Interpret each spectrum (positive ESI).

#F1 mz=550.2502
92.925/0.06
115.039/0.12 <C5H7O3+>
129.991/0.07
133.065/0.25 <C9H9O+>
148.061/0.08
161.060/1.00 <C10H9O2+>
178.108/0.06 <C7H16NO4+>
193.086/0.94 <C11H13O3+>
208.118/0.05 <C8H18NO5+>
508.478/0.07
Interpretation: Ion C24H40NO13+, likely [M+NH4]+ of C24H36O13; structure open. RT 1.8 min.

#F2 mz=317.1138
198.092/0.05 <C13H12NO+>
215.119/0.13 <C13H15N2O+>
229.097/0.14 <C13H13N2O2+>
243.113/0.35 <C14H15N2O2+>
257.092/0.08 <C14H13N2O3+>
271.108/1.00 <C15H15N2O3+>
273.123/0.04
281.094/0.07
299.103/0.19 <C16H15N2O4+>
317.114/0.16 <precursor>
Interpretation: The ion is C16H17N2O5+. RT 1.8 min.

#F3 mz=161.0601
79.055/0.09 <C6H7+>
91.055/0.10 <C7H7+>
97.028/0.03
103.054/0.14 <C8H7+>
105.070/1.00 <C8H9+>
112.849/0.03
115.054/0.20 <C9H7+>
118.042/0.05
119.086/0.03
131.050/0.04
133.065/0.79 <C9H9O+>
138.034/0.12
143.062/0.02
161.060/0.25 <precursor>
Interpretation: The ion is C10H9O2+. Possibly an in-source product of F1. RT 1.8 min.

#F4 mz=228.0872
122.024/0.92 <C6H4NO2+>
140.034/0.06 <C6H6NO3+>
154.050/0.19 <C7H8NO3+>
164.034/1.00 <C8H6NO3+>
186.076/0.24 <C8H12NO4+>
196.061/0.13 <C9H10NO4+>
228.087/0.14 <precursor>
Interpretation: Ion C10H14NO5+, likely [M+H]+ of C10H13NO5; structure open. RT 1.8 min.

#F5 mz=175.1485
81.070/0.03 <C6H9+>
83.086/0.03 <C6H11+>
88.022/0.01
91.054/0.03 <C7H7+>
93.070/0.01
95.086/0.04 <C7H11+>
105.070/0.12 <C8H9+>
107.086/0.02 <C8H11+>
115.054/0.04
117.070/0.02
119.086/0.53 <C9H11+>
121.101/0.02
133.101/0.51 <C10H13+>
143.049/0.03
145.101/0.02
147.117/0.09 <C11H15+>
160.052/0.07
160.125/0.02
173.133/0.02
175.148/1.00 <precursor>
Interpretation: The ion is C13H19+. RT 1.9 min.
Candidates for C13H20O [M+H-H2O]+, with the chance of each: 2,5,5-trimethyl-1,3,6,7-tetrahydronaphthalen-2-ol, CC1(O)CC=C2C(=CCCC2(C)C)C1, p=0.12; CC1=CC2=CC(O)CC(C)(C)C2CC1 (in silico), p=0.03; other, p=0.85

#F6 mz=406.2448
85.029/0.02
95.086/0.06 <C7H11+>
105.070/0.06 <C8H9+>
107.086/0.06 <C8H11+>
109.101/0.08 <C8H13+>
119.086/0.29 <C9H11+>
121.101/0.04 <C9H13+>
123.117/0.03
125.096/0.04 <C8H13O+>
131.086/0.04
133.101/0.34 <C10H13+>
135.081/0.02
135.117/0.07 <C10H15+>
137.096/0.03
145.101/0.04 <C11H13+>
147.117/0.10 <C11H15+>
149.133/0.04 <C11H17+>
158.109/0.02
163.149/0.03
173.133/0.13 <C13H17+>
175.148/1.00 <C13H19+>
191.143/0.39 <C13H19O+>
193.159/0.04
209.154/0.08 <C13H21O2+>
Interpretation: Ion C19H36NO8+, likely [M+NH4]+ of C19H32O8; structure open. RT 1.9 min.

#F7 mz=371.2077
85.029/0.03 <C4H5O2+>
95.086/0.03 <C7H11+>
107.086/0.04 <C8H11+>
109.101/0.04 <C8H13+>
111.080/0.03 <C7H11O+>
121.101/0.05 <C9H13+>
125.096/0.22 <C8H13O+>
127.039/0.03 <C6H7O3+>
127.111/0.03
131.085/0.02 <C10H11+>
133.101/0.02 <C10H13+>
135.080/0.08 <C9H11O+>
149.096/0.04 <C10H13O+>
149.133/0.02 <C11H17+>
153.091/0.13 <C9H13O2+>
163.149/0.03 <C12H19+>
173.133/0.21 <C13H17+>
191.143/1.00 <C13H19O+>
209.154/0.92 <C13H21O2+>
353.138/0.02
353.194/0.02
365.762/0.02
371.208/0.12 <precursor>
Interpretation: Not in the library, but it fragments like icariside B5 (CC1=CC(=O)CC(C)(C)C1(O)CCC(C)OC1OC(CO)C(O)C(O)C1O) offset by -18.0106 = -H2O. That gives C19H31O7+. Likely change: water lost: an anhydro form, or an in-source dehydration ion of the same compound. The link is tentative. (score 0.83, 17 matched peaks). RT 1.9 min.

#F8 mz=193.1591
81.070/0.05 <C6H9+>
91.054/0.03
93.070/0.04 <C7H9+>
95.086/0.15 <C7H11+>
105.070/0.14 <C8H9+>
107.086/0.05 <C8H11+>
109.101/0.15 <C8H13+>
119.086/0.32 <C9H11+>
133.065/0.09
133.101/0.48 <C10H13+>
135.117/0.11 <C10H15+>
137.096/0.07 <C9H13O+>
147.117/0.14 <C11H15+>
149.133/0.06 <C11H17+>
151.148/0.06 <C11H19+>
161.060/0.11
175.148/1.00 <C13H19+>
193.159/0.12 <precursor>
Interpretation: The ion is C13H21O+. RT 1.9 min.

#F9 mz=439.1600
107.049/1.00 <C7H7O+>
109.102/0.03
171.063/0.69 <C6H12NaO4+>
185.042/0.12 <C6H10NaO5+>
206.082/0.03
266.103/0.04
277.108/0.02
309.095/0.11 <C13H18NaO7+>
439.158/0.50 <precursor>
Interpretation: Ion C19H28NaO10+, likely [M+Na]+ of C19H28O10; structure open. Class: Organooxygen compounds. RT 1.9 min.
Candidates for C19H28O10 [M+Na]+, with the chance of each: CCC(C)(O)C(O)C(=O)OCc1ccc(OC2OC(CO)C(O)C(O)C2O)cc1, p=0.30; CCC(O)(C(=O)OCc1ccc(OC2OC(CO)C(O)C(O)C2O)cc1)C(C)O (in silico), p=0.03; other, p=0.67

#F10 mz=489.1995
85.029/0.09 <C4H5O2+>
87.008/0.03
91.055/0.04 <C7H7+>
93.070/0.32 <C7H9+>
95.049/0.02
97.029/0.03
105.019/0.07 <C3H5O4+>
109.028/0.02
121.065/1.00 <C8H9O+>
127.039/0.10 <C6H7O3+>
127.076/0.06 <C7H11O2+>
129.128/0.06 <C8H17O+>
139.076/0.04 <C8H11O2+>
149.096/0.07 <C10H13O+>
153.091/0.02
155.106/0.03
159.117/0.10 <C12H15+>
161.097/0.02
163.112/0.02
167.070/0.02
175.112/0.09 <C12H15O+>
177.128/0.02
179.107/0.10 <C11H15O2+>
187.112/0.08 <C13H15O+>
193.123/0.11 <C12H17O2+>
205.123/0.55 <C13H17O2+>
223.133/0.32 <C13H19O3+>
Interpretation: The ion is C22H33O12+. RT 1.9 min.

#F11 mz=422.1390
93.070/0.04 <C7H9+>
105.070/0.03
121.101/0.02
127.039/0.03
179.107/0.03
181.122/0.03
189.128/0.05 <C13H17O+>
207.138/0.09 <C13H19O2+>
212.107/0.03
224.071/0.09 <C14H10NO2+>
225.113/0.04
225.149/0.08 <C13H21O3+>
226.074/0.12 <C7H16NO5S+>
227.118/0.09 <C14H15N2O+>
240.089/0.04
241.065/0.04
241.097/0.26 <C14H13N2O2+>
243.160/0.04
251.053/0.10 <C16H11OS+>
255.113/0.87 <C15H15N2O2+>
257.129/0.02
266.077/0.14 <C11H12N3O5+>
273.123/0.04
283.108/0.50 <C16H15N2O3+>
301.118/1.00 <C16H17N2O4+>
422.138/0.04 <precursor>
Interpretation: The ion is C19H24N3O6S+. Class: Carboxylic acids and derivatives. RT 2.0 min.

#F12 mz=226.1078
110.096/0.03 <C7H12N+>
120.081/1.00 <C8H10N+>
122.096/0.07
138.091/0.21 <C8H12NO+>
148.076/0.09 <C9H10NO+>
152.107/0.03
166.086/0.10 <C9H12NO2+>
180.102/0.60 <C10H14NO2+>
198.112/0.08
208.097/0.17 <C11H14NO3+>
226.108/0.28 <precursor>
Interpretation: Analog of 3-[5-acetyl-4-(carboxymethyl)-1H-pyrrol-3-yl]propanoic acid (CC(=O)c1[nH]cc(CCC(=O)O)c1CC(=O)O); mass difference -13.9793, +H2 -O. That gives C11H15NO4 ([M+H]+). The link is tentative. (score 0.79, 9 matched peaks). RT 2.1 min.

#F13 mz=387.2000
85.029/0.19 <C4H5O2+>
97.028/0.05 <C5H5O2+>
105.070/0.03 <C8H9+>
107.085/0.03 <C8H11+>
109.029/0.03
109.065/0.04 <C7H9O+>
115.076/0.05
119.086/0.03 <C9H11+>
121.101/0.03 <C9H13+>
127.039/0.04 <C6H7O3+>
137.096/0.07 <C9H13O+>
145.049/0.04 <C6H9O4+>
147.081/0.02 <C10H11O+>
147.117/0.11 <C11H15+>
149.096/0.06 <C10H13O+>
151.076/0.02 <C9H11O2+>
151.112/0.08
161.133/0.04
165.128/0.08 <C11H17O+>
171.117/0.02
189.128/0.08 <C13H17O+>
207.138/0.10 <C13H19O2+>
225.149/1.00 <C13H21O3+>
387.201/0.16 <precursor>
Interpretation: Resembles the [M+H]+ spectrum of Megastigm-5-en-4-one 9-glucoside (CC1=C(CCC(C)OC2OC(CO)C(O)C(O)C2O)C(C)(C)CCC1=O, m/z 373.2221); the precursor differs by +O -H2. Likely C19H30O8, observed as [M+H]+. Treat the relationship as a lead only. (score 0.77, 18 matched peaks). RT 2.1 min.

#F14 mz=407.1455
120.081/0.18 <C8H10N+>
138.091/0.14 <C8H12NO+>
174.091/0.04
255.113/0.04 <C15H15N2O2+>
273.124/0.06 <C15H17N2O3+>
283.108/0.16 <C16H15N2O3+>
297.086/0.04 <C16H13N2O4+>
301.118/0.12 <C16H17N2O4+>
311.102/0.10 <C17H15N2O4+>
315.135/0.02
329.113/0.06 <C17H17N2O5+>
333.145/0.05 <C17H21N2O5+>
343.130/0.07 <C18H19N2O5+>
345.145/0.06 <C18H21N2O5+>
357.108/0.02
361.140/0.28 <C18H21N2O6+>
371.125/0.14 <C19H19N2O6+>
371.167/0.03
379.150/0.21 <C18H23N2O7+>
389.135/1.00 <C19H21N2O7+>
407.146/0.05 <precursor>
Interpretation: Ion C19H23N2O8+, likely [M+H]+ of C19H22N2O8; structure open. RT 2.1 min.

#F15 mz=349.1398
215.118/0.04
216.089/0.04
227.081/0.02
229.098/0.03
231.113/0.07 <C13H15N2O2+>
241.097/0.02
242.105/0.16 <C14H14N2O2+•>
243.076/0.02
243.113/0.04 <C14H15N2O2+>
258.099/0.07
259.108/0.04 <C14H15N2O3+>
260.115/0.05
271.107/0.03
275.102/0.02
275.136/0.03
276.110/0.03
286.094/0.04
288.110/0.07
291.134/0.20 <C15H19N2O4+>
303.134/1.00 <C16H19N2O4+>
304.104/0.02
318.122/0.02
319.129/0.39 <C16H19N2O5+>
331.128/0.06 <C17H19N2O5+>
349.137/0.04 <precursor>
Interpretation: Ion C17H21N2O6+, likely [M+H]+ of C17H20N2O6; structure open. RT 2.2 min.

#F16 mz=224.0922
81.100/0.02
94.073/0.02
113.964/0.03
141.959/0.06
155.975/0.06
159.969/0.03
164.071/1.00 <C9H10NO2+>
164.115/0.04
177.956/0.03
178.086/0.16 <C10H12NO2+>
200.974/0.03
206.081/0.05 <C11H12NO3+>
224.092/0.54 <precursor>
Interpretation: The ion is C11H14NO4+. RT 2.2 min.

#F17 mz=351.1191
83.049/0.04
85.029/0.11 <C4H5O2+>
93.070/0.03
99.044/0.20 <C5H7O2+>
107.085/0.04
108.090/0.02
122.060/0.03
127.039/0.53 <C6H7O3+>
152.070/0.04 <C8H10NO2+>
161.071/0.45 <C9H9N2O+>
166.087/0.11 <C9H12NO2+>
167.070/0.07 <C9H11O3+>
180.066/0.16 <C9H10NO3+>
188.071/0.03
189.066/1.00 <C10H9N2O2+>
194.082/0.04 <C10H12NO3+>
195.065/0.14 <C10H11O4+>
198.076/0.11 <C9H12NO4+>
207.077/0.14 <C10H11N2O3+>
213.077/0.04
214.085/0.02
243.114/0.03
246.075/0.02
256.097/0.26 <C15H14NO3+>
271.108/0.04
273.122/0.12
284.093/0.09
287.102/0.03
301.084/0.03
301.117/0.03
302.102/0.24
305.142/0.02
319.095/0.05
319.130/0.11
333.107/0.26
333.143/0.03
Interpretation: The ion is C16H19N2O7+. RT 2.3 min.

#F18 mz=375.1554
86.097/0.03
96.081/0.06 <C6H10N+>
108.081/0.05 <C7H10N+>
110.097/0.04 <C7H12N+>
120.044/0.04 <C7H6NO+>
120.081/0.45 <C8H10N+>
121.089/0.06
138.092/1.00 <C8H12NO+>
148.039/0.41 <C8H6NO2+>
151.039/0.04 <C8H7O3+>
166.050/0.13 <C8H8NO3+>
166.087/0.15 <C9H12NO2+>
172.039/0.05 <C10H6NO2+>
190.050/0.04 <C10H8NO3+>
204.065/0.23 <C11H10NO3+>
255.112/0.14 <C15H15N2O2+>
269.129/0.03
273.123/0.14 <C15H17N2O3+>
283.108/0.24 <C16H15N2O3+>
301.118/0.86 <C16H17N2O4+>
301.151/0.04
319.128/0.13 <C16H19N2O5+>
329.150/0.33 <C18H21N2O4+>
343.129/0.12 <C18H19N2O5+>
347.161/0.22 <C18H23N2O5+>
357.146/0.05 <C19H21N2O5+>
Interpretation: Ion C19H23N2O6+, likely [M+H]+ of C19H22N2O6; structure open. RT 2.3 min.

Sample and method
Sample origin: Cucumis melo
MS platform: q-exactive
Treatment: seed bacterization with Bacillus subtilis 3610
Time: 45 days plant
Material: leaf
Study: Bacterized plants 2 - control and 3610
Accession: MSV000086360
